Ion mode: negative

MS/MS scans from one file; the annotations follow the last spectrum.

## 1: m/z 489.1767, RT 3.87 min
[73.029,9%] <C3H5O2-> / [87.009,7%] <C3H3O3-> / [117.019,58%] <C4H5O4-> / [257.155,4%] <C17H21O2-> / [345.171,11%] <C20H25O5-> / [489.177,100%] <C25H29O10- (precursor)>
## 2: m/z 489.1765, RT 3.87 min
[71.014,13%] <C3H3O2-> / [73.029,38%] <C3H5O2-> / [87.009,12%] <C3H3O3-> / [117.019,100%] <C4H5O4-> / [257.155,8%] <C17H21O2-> / [345.170,16%] <C20H25O5-> / [489.176,45%] <C25H29O10- (precursor)>
## 3: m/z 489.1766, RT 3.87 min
[73.029,13%] <C3H5O2-> / [87.009,9%] <C3H3O3-> / [117.019,76%] <C4H5O4-> / [257.155,6%] <C17H21O2-> / [345.171,14%] <C20H25O5-> / [489.177,100%] <C25H29O10- (precursor)>
## 4: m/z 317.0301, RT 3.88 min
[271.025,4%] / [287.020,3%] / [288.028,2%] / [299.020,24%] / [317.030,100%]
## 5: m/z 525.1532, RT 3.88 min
[117.019,14%] <C4H5O4-> / [461.183,6%] <C24H29O9-> / [489.177,12%] <C25H29O10-> / [525.153,100%] <C25H30ClO10- (precursor)>
## 6: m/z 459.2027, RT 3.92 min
[123.045,6%] <C7H7O2-> / [125.061,4%] <C7H9O2-> / [309.186,4%] <C21H25O2-> / [327.197,6%] <C21H27O3-> / [371.187,30%] <C22H27O5-> / [459.203,100%] <C25H31O8- (precursor)>
## 7: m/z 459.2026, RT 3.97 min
[123.045,7%] <C7H7O2-> / [125.061,4%] <C7H9O2-> / [309.186,4%] <C21H25O2-> / [327.197,5%] <C21H27O3-> / [353.176,4%] <C22H25O4-> / [371.186,32%] <C22H27O5-> / [459.203,100%] <C25H31O8- (precursor)>
## 8: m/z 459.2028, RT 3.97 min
[72.993,3%] <C2HO3-> / [123.045,7%] <C7H7O2-> / [125.061,4%] <C7H9O2-> / [151.077,2%] <C9H11O2-> / [309.186,5%] <C21H25O2-> / [327.197,5%] <C21H27O3-> / [353.176,4%] <C22H25O4-> / [371.187,34%] <C22H27O5-> / [459.203,100%] <C25H31O8- (precursor)>

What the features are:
1 (489.1767): Tentative composition C25H29O10-.
2 (489.1765): Tentative composition C25H29O10-.
3 (489.1766): Tentative composition C25H29O10-.
4 (317.0301): Composition C15H9O8-; not identified further. Class: Anthracenes.
5 (525.1532): Composition C25H30ClO10-; not identified further.
6 (459.2027): Composition C25H31O8-; not identified further.
7 (459.2026): Composition C25H31O8-; not identified further.
8 (459.2028): Composition C25H31O8-; not identified further.
